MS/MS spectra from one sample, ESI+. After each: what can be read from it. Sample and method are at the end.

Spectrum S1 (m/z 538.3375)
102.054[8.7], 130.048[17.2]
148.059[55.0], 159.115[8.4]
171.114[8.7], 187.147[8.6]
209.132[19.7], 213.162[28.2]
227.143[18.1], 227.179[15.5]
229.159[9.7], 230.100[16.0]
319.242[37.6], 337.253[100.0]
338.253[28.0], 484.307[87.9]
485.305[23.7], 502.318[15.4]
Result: Glu-CA, C29H47NO8, [M+H]+, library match (level 2). SMILES CC(CCC(=O)NC(CCC(=O)O)C(=O)O)C1CCC2C3C(O)CC4CC(O)CCC4(C)C3CC(O)C12C. Retention time: 4.7 min.
Assigned peaks: 102.054 C4H8NO2+ | 130.048 C5H8NO3+ | 148.059 C5H10NO4+ | 159.115 C12H15+ | 171.114 C13H15+ | 187.147 C14H19+ | 209.132 C16H17+ | 213.162 C16H21+ | 227.179 C17H23+ | 230.100 C10H16NO5+ | 319.242 C17H35O5+ | 337.253 C17H37O6+ | 338.253 C16H36NO6+ | 485.305 C26H45O8+ (C3H3N lost)

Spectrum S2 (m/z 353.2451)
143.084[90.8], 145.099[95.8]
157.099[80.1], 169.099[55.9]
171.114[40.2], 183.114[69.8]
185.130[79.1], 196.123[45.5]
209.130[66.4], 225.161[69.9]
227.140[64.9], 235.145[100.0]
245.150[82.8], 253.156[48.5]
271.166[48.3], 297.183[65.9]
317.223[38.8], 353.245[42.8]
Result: Composition C24H33O2+; not identified further. May be an in-source fragment. Confidence 1.00. Retention time: 4.8 min.
Assigned peaks: 143.084 C11H11+ | 145.099 C11H13+ | 157.099 C12H13+ (C12H20O2 lost) | 169.099 C13H13+ (C11H20O2 lost) | 171.114 C13H15+ (C11H18O2 lost) | 183.114 C14H15+ (C10H18O2 lost) | 185.130 C14H17+ (C10H16O2 lost) | 209.130 C16H17+ (C8H16O2 lost) | 225.161 C17H21+ (C7H12O2 lost) | 227.140 C16H19O+ (C8H14O lost) | 235.145 C18H19+ (C6H14O2 lost) | 245.150 C16H21O2+ (C8H12 lost) | 253.156 C18H21O+ (C6H12O lost) | 271.166 C18H23O2+ (C6H10 lost) | 297.183 C20H25O2+ (C4H8 lost) | 317.223 C24H29+ (2 H2O lost) | 353.245 C24H33O2+ precursor

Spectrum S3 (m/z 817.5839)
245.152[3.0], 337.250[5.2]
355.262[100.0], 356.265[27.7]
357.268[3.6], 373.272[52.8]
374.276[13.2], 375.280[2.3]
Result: Composition C48H81O10+; not identified further. Class: Steroids and steroid derivatives. Confidence 1.00. Retention time: 5.2 min.
Structure candidates for C24H40O5 [2M+H]+, most likely first: cholic acid, CC(CCC(=O)O)C1CCC2C3C(O)CC4CC(O)CCC4(C)C3CC(O)C12C, p=0.30 | not listed, p=0.70
Assigned peaks: 337.250 C24H33O+ | 355.262 C24H35O2+ | 373.272 C24H37O3+

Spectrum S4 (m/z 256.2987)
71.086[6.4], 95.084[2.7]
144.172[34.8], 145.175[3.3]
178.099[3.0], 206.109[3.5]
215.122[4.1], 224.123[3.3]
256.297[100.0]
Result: Composition C17H38N+; not identified further. Confidence 0.94. Retention time: 5.5 min.
Assigned peaks: 71.086 C5H11+ (C12H27N lost) | 144.172 C9H22N+ (C8H16 lost) | 256.297 C17H38N+ precursor

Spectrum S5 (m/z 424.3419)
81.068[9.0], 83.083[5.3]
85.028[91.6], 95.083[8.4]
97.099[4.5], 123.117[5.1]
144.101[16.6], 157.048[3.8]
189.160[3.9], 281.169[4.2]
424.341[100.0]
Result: Composition C25H46NO4+; not identified further. Confidence 1.00. Retention time: 6.4 min.
Assigned peaks: 81.068 C6H9+ | 85.028 C4H5O2+ | 123.117 C9H15+ | 144.101 C7H14NO2+ | 157.048 C7H9O4+ | 189.160 C14H21+ | 281.169 C16H25O4+ (C9H21N lost) | 424.341 C25H46NO4+ precursor

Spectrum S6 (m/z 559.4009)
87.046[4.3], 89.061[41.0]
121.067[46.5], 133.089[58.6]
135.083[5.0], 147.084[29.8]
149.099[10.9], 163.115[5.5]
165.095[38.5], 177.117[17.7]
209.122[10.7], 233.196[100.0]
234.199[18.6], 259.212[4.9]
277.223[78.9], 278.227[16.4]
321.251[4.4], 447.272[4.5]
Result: Unknown. Retention time: 6.6 min.

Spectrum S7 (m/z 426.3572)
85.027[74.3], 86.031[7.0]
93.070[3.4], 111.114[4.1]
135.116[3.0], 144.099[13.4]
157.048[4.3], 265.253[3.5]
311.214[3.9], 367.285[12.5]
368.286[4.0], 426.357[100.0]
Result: acylcarnitine; CAR 18:1; C25H47NO4; [M+H]+. The chain is known only by its carbons and double bonds. Retention time: 6.8 min.
Assigned peaks: 85.027 C4H5O2+ | 93.070 C7H9+ | 111.114 C8H15+ | 135.116 C10H15+ | 144.099 C7H14NO2+ | 157.048 C7H9O4+ | 265.253 C18H33O+ (C7H15NO3 lost) | 426.357 C25H48NO4+ precursor

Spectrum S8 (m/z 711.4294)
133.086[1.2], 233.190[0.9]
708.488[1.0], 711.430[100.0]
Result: C36H64NaO12+; most likely C36H64O12 as [M+Na]+. No structure assigned. This ion alone may not settle the call. Confidence 0.91. Retention time: 7.1 min.
Assigned peaks: 133.086 C6H13O3+ | 233.190 C16H25O+ | 711.430 C36H64NaO12+ precursor

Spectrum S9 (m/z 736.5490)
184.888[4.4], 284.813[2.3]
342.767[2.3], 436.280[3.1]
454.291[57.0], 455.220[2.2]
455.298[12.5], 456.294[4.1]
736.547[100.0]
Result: C44H75NNaO6+; most likely C44H75NO6 as [M+Na]+. No structure assigned. Confidence 0.96. Retention time: 9.9 min.
Structure candidates for C44H75NO6 [M+Na]+, most likely first: CCCCCCCCC=CCCCCCCCC(=O)OC1CCC2(C)C(CCC3C2CC(O)C2(C)C(C(C)CCC(=O)NCC(=O)O)CCC32)C1 (in silico), p=0.08 | CCCCCCCCC=CCCCCCCCC(=O)OC1CC2C(CCC3CC(O)CCC32C)C2CCC(C(C)CCC(=O)NCC(=O)O)C12C (in silico), p=0.05 | CCCCCCCCC=CCCCCCCCC(=O)OC1CC2CC(O)CCC2(C)C2CCC3(C)C(C(C)CCC(=O)NCC(=O)O)CCC3C12 (in silico), p=0.03 | not listed, p=0.84
Assigned peaks: 436.280 C26H39NNaO3+ | 736.547 C44H75NNaO6+ precursor

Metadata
Organism or sample type: Homo sapiens
Acquired on: maXis
Preparation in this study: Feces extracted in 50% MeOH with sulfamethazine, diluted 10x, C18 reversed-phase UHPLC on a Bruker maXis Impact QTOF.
Material: feces
Treatment: no buffer
Method: C18 RP-UHPLC, Bruker maXis Impact
Clinical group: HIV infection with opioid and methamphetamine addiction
Extract: 50% methanol
Title: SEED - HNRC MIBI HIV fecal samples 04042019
Tags: CMI, SEED, HIV, fecal, Human
